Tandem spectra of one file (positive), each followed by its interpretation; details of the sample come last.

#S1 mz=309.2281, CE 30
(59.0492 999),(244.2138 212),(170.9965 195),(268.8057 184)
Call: Ion formula C15H33O6+; adduct and structure open. Confidence 0.92. Eluted at 4.5 min.
Assigned peaks: 59.0492 = C3H7O+
Ranked candidates for C15H32O6 [M+H]+: PPG (5), CC(O)COC(C)COC(C)COC(C)COC(C)CO (0.43); other (0.57)

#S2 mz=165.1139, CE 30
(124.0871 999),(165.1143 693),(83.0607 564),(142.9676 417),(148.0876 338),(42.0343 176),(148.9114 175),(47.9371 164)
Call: Ion formula C8H13N4+; adduct and structure open. Confidence 1.00. Eluted at 4.6 min.
Assigned peaks: 165.1143 = C8H13N4+ precursor; 148.0876 = C8H10N3+ loss of NH3; 124.0871 = C6H10N3+ loss of C2H3N; 83.0607 = C4H7N2+ loss of C4H6N2; 42.0343 = C2H4N+

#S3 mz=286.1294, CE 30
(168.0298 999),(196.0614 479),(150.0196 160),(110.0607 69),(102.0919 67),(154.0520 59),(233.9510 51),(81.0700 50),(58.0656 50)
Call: C13H20NO6+; most likely C13H19NO6 as [M+H]+. No structure assigned. Confidence 0.81. Eluted at 4.6 min.
Assigned peaks: 196.0614 = C9H10NO4+ loss of C4H10O2; 168.0298 = C7H6NO4+; 150.0196 = C7H4NO3+; 110.0607 = C6H8NO+; 102.0919 = C5H12NO+; 81.0700 = C6H9+; 58.0656 = C3H8N+

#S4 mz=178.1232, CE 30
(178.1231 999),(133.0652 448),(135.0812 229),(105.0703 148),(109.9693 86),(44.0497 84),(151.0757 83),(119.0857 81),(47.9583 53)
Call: Ion formula C11H16NO+; adduct and structure open. Confidence 0.99. Eluted at 4.7 min.
Assigned peaks: 178.1231 = C11H16NO+ precursor; 135.0812 = C9H11O+ loss of C2H5N; 133.0652 = C9H9O+ loss of C2H7N; 119.0857 = C9H11+ loss of C2H5NO; 105.0703 = C8H9+ loss of C3H7NO; 44.0497 = C2H6N+

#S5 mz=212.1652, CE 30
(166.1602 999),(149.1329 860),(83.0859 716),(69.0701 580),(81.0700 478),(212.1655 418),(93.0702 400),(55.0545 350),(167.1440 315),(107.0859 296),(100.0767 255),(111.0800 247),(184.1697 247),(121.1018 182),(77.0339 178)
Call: Ion formula C12H22NO2+; adduct and structure open. Confidence 1.00. Eluted at 4.7 min.
Assigned peaks: 212.1655 = C12H22NO2+ precursor; 184.1697 = C11H22NO+ loss of CO; 167.1440 = C11H19O+ loss of CH3NO; 166.1602 = C11H20N+ loss of CH2O2; 149.1329 = C11H17+ loss of CH5NO2; 121.1018 = C9H13+ loss of C3H9NO2; 111.0800 = C7H11O+; 107.0859 = C8H11+; 100.0767 = C5H10NO+; 93.0702 = C7H9+; 83.0859 = C6H11+; 81.0700 = C6H9+; 69.0701 = C5H9+; 55.0545 = C4H7+

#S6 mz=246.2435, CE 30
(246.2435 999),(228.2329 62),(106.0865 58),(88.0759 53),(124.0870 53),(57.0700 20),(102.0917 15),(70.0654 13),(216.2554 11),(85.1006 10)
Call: Ion formula C14H32NO2+; adduct and structure open. Likely class: Fatty Acyls. Confidence 1.00. Eluted at 4.7 min.
Assigned peaks: 246.2435 = C14H32NO2+ precursor; 228.2329 = C14H30NO+ loss of H2O; 85.1006 = C6H13+; 57.0700 = C4H9+

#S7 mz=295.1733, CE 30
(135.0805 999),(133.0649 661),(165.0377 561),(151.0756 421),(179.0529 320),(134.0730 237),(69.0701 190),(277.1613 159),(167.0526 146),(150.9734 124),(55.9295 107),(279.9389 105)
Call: Best ion formula, uncertain: C17H27O2S+. Confidence 0.79. Eluted at 4.7 min.
Assigned peaks: 179.0529 = C10H11OS+; 167.0526 = C9H11OS+; 165.0377 = C9H9OS+; 151.0756 = C9H11O2+; 135.0805 = C9H11O+; 134.0730 = C9H10O+•; 133.0649 = C9H9O+; 69.0701 = C5H9+

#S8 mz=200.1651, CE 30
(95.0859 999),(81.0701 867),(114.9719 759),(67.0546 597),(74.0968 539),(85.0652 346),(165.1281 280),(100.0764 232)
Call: Ion formula C11H22NO2+; adduct and structure open. Confidence 1.00. Eluted at 4.8 min.
Assigned peaks: 165.1281 = C11H17O+ loss of H2O + NH3; 95.0859 = C7H11+; 85.0652 = C5H9O+; 81.0701 = C6H9+; 67.0546 = C5H7+

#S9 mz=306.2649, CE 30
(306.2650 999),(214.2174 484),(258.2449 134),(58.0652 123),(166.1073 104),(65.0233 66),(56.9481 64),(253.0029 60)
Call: Ion formula C16H36NO4+; adduct and structure open. Confidence 0.97. Eluted at 4.8 min.
Assigned peaks: 306.2650 = C16H36NO4+ precursor; 214.2174 = C13H28NO+ loss of C3H8O3; 166.1073 = C6H16NO4+; 65.0233 = CH5O3+; 58.0652 = C3H8N+
Ranked candidates: CCCCCCCCCC[N+](CO)(CCO)CC(O)CO as [M]+ (in silico) (0.09); CCCCCCCCCC[N+](CCO)(CCO)CC(O)O as [M]+ (in silico) (0.08); 3-[decyl(2,3-dihydroxypropyl)amino]propane-1,2-diol, CCCCCCCCCCN(CC(O)CO)CC(O)CO as [M+H]+ (0.03); other (0.80)

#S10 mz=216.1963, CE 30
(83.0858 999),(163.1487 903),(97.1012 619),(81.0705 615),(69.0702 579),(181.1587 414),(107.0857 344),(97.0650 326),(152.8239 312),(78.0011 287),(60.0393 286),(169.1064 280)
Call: Ion formula C12H26NO2+; adduct and structure open. Confidence 1.00. Eluted at 4.8 min.
Assigned peaks: 181.1587 = C12H21O+ loss of H2O + NH3; 163.1487 = C12H19+ loss of 2 H2O + NH3; 107.0857 = C8H11+; 97.1012 = C7H13+; 97.0650 = C6H9O+; 83.0858 = C6H11+; 81.0705 = C6H9+; 69.0702 = C5H9+

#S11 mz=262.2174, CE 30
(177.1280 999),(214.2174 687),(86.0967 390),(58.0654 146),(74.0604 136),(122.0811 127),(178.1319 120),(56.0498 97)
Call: Ion formula C17H28NO+; adduct and structure open. Confidence 0.94. Eluted at 4.8 min.
Assigned peaks: 177.1280 = C12H17O+ loss of C5H11N; 86.0967 = C5H12N+; 74.0604 = C3H8NO+; 58.0654 = C3H8N+; 56.0498 = C3H6N+
Ranked candidates for C17H27NO [M+H]+: 2-tert-butyl-4-methyl-6-(piperidin-1-ylmethyl)phenol, Cc1cc(CN2CCCCC2)c(O)c(C(C)(C)C)c1 (0.19); other (0.81)

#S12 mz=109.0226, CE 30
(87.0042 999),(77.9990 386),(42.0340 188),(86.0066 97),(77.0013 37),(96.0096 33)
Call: No annotation. Eluted at 4.8 min.

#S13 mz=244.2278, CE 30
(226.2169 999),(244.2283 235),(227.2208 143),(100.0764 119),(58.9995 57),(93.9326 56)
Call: C14H30NO2+; most likely C14H29NO2 as [M+H]+. No structure assigned. Confidence 0.94. Eluted at 4.8 min.
Assigned peaks: 244.2283 = C14H30NO2+ precursor; 226.2169 = C14H28NO+ loss of H2O; 100.0764 = C5H10NO+

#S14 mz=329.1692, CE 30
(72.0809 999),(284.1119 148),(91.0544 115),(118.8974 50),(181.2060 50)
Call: C19H25N2OS+; most likely C19H24N2OS as [M+H]+. No structure assigned. Confidence 0.86. Eluted at 4.9 min.
Assigned peaks: 284.1119 = C17H18NOS+ loss of C2H7N; 91.0544 = C7H7+; 72.0809 = C4H10N+

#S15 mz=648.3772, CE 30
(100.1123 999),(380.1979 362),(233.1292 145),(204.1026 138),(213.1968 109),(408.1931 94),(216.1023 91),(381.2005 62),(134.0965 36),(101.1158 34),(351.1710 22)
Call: C36H50N5O6+; most likely C36H49N5O6 as [M+H]+. No structure assigned. Likely class: Carboxylic acids and derivatives. Confidence 0.98. Eluted at 4.9 min.
Assigned peaks: 408.1931 = C23H26N3O4+; 380.1979 = C22H26N3O3+; 233.1292 = C13H17N2O2+; 216.1023 = C13H14NO2+; 213.1968 = C12H25N2O+; 204.1026 = C12H14NO2+; 100.1123 = C6H14N+
Ranked candidates for C36H49N5O6 [M+H]+: CCC(C)C(NC(=O)C(CC(C)C)NC)C(=O)N1CCC2Oc3ccc(OC)c(c3)C=CNC(=O)C(Cc3ccccc3)NC(=O)C21 (in silico) (0.09); CCC(C)C(NC)C(=O)NC(C(=O)N1CCC2Oc3ccc(OC)c(c3)C=CNC(=O)C(Cc3ccccc3)NC(=O)C21)C(C)CC (0.09); CCC(C)C(NC)C(=O)NC(CC(C)C)C(=O)N1CCC2Oc3ccc(OC)c(c3)C=CNC(=O)C(Cc3ccccc3)NC(=O)C21 (0.04); other (0.78)

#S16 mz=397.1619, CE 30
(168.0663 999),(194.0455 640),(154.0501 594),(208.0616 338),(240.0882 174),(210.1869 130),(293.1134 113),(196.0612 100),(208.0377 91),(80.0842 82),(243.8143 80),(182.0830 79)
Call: Ion formula C18H25N2O8+; adduct and structure open. Confidence 0.91. Eluted at 4.9 min.
Assigned peaks: 293.1134 = C14H17N2O5+; 240.0882 = C11H14NO5+; 208.0616 = C10H10NO4+; 196.0612 = C9H10NO4+; 194.0455 = C9H8NO4+; 168.0663 = C8H10NO3+; 154.0501 = C7H8NO3+

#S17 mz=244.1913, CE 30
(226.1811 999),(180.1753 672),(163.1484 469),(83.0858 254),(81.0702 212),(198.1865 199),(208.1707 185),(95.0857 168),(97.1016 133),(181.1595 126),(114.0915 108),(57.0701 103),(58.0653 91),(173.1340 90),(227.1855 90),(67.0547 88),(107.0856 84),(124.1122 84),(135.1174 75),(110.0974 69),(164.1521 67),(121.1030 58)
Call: C13H26NO3+; most likely C13H25NO3 as [M+H]+. No structure assigned. Likely class: Fatty Acyls. Confidence 0.97. Eluted at 4.9 min.
Assigned peaks: 226.1811 = C13H24NO2+ loss of H2O; 208.1707 = C13H22NO+ loss of 2 H2O; 198.1865 = C12H24NO+ loss of CH2O2; 181.1595 = C12H21O+ loss of CH5NO2; 180.1753 = C12H22N+ loss of CH2O2 + H2O; 173.1340 = C13H17+ loss of H9NO3; 163.1484 = C12H19+ loss of CH7NO3; 135.1174 = C10H15+; 124.1122 = C8H14N+; 114.0915 = C6H12NO+; 110.0974 = C7H12N+; 107.0856 = C8H11+; 97.1016 = C7H13+; 95.0857 = C7H11+; 83.0858 = C6H11+; 81.0702 = C6H9+; 67.0547 = C5H7+; 58.0653 = C3H8N+; 57.0701 = C4H9+
Ranked candidates for C13H25NO3 [M+H]+: 13-amino-13-oxotridecanoic acid, NC(=O)CCCCCCCCCCCC(=O)O (in silico) (0.21); other (0.79)

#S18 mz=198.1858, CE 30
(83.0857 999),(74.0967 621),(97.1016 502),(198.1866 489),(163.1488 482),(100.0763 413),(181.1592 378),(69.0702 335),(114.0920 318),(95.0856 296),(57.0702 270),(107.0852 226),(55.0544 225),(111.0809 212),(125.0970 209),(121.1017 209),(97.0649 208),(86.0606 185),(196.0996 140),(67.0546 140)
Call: Ion formula C12H24NO+; adduct and structure open. Confidence 1.00. Possibly an in-source product of S17. Eluted at 4.9 min.
Assigned peaks: 198.1866 = C12H24NO+ precursor; 181.1592 = C12H21O+ loss of NH3; 163.1488 = C12H19+ loss of H2O + NH3; 125.0970 = C8H13O+ loss of C4H11N; 121.1017 = C9H13+ loss of C3H11NO; 114.0920 = C6H12NO+ loss of C6H12; 111.0809 = C7H11O+ loss of C5H13N; 107.0852 = C8H11+ loss of C4H13NO; 100.0763 = C5H10NO+ loss of C7H14; 97.1016 = C7H13+; 97.0649 = C6H9O+; 95.0856 = C7H11+; 86.0606 = C4H8NO+; 83.0857 = C6H11+; 74.0967 = C4H12N+; 69.0702 = C5H9+; 67.0546 = C5H7+; 57.0702 = C4H9+; 55.0544 = C4H7+

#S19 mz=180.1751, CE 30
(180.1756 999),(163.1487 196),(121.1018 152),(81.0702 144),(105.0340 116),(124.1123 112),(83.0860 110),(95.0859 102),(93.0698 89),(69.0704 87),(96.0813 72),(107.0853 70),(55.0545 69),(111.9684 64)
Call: Ion formula C12H22N+; adduct and structure open. Possibly formed in the source. Confidence 1.00. Eluted at 4.9 min.
Assigned peaks: 180.1756 = C12H22N+ precursor; 163.1487 = C12H19+ loss of NH3; 124.1123 = C8H14N+ loss of C4H8; 121.1018 = C9H13+ loss of C3H9N; 107.0853 = C8H11+ loss of C4H11N; 96.0813 = C6H10N+ loss of C6H12; 95.0859 = C7H11+ loss of C5H11N; 93.0698 = C7H9+ loss of C5H13N; 83.0860 = C6H11+ loss of C6H11N; 81.0702 = C6H9+ loss of C6H13N; 69.0704 = C5H9+; 55.0545 = C4H7+

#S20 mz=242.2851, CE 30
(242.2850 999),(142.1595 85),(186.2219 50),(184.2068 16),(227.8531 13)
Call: [M]+ of C16H36N: Tetrabutylammonium, CCCC[N+](CCCC)(CCCC)CCCC. Likely class: Organonitrogen compounds. Confidence 0.95. Eluted at 5.0 min.
Assigned peaks: 242.2850 = C16H36N+ precursor; 186.2219 = C12H28N+ loss of C4H8; 184.2068 = C12H26N+ loss of C4H10; 142.1595 = C9H20N+
Ranked candidates for C16H36N [M]+: Tetrabutylammonium, CCCC[N+](CCCC)(CCCC)CCCC (0.95); other (0.05)

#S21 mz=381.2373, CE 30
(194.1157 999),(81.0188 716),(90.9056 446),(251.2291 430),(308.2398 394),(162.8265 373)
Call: Unassigned. Eluted at 5.0 min.

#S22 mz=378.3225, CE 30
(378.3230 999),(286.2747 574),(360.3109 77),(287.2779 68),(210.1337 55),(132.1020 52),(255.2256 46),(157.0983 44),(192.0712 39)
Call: Ion formula C20H44NO5+; adduct and structure open. Confidence 0.97. Eluted at 5.1 min.
Assigned peaks: 378.3230 = C20H44NO5+ precursor; 360.3109 = C20H42NO4+ loss of H2O; 286.2747 = C17H36NO2+ loss of C3H8O3; 210.1337 = C8H20NO5+; 132.1020 = C6H14NO2+
Ranked candidates for C20H44NO5 [M]+: CCCCCCCCCCCC[N+](CCO)(CC(O)CO)CC(O)CO (in silico) (0.20); other (0.80)

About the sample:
Sample origin: Chryseobacterium timonianum
Instrument: Thermo Orbitrap Exploris 120
Treatment: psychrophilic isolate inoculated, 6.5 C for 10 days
Material: sterilized milk culture
Group: psychrophile
Strain: isolate C5
Method: positive ion mode
This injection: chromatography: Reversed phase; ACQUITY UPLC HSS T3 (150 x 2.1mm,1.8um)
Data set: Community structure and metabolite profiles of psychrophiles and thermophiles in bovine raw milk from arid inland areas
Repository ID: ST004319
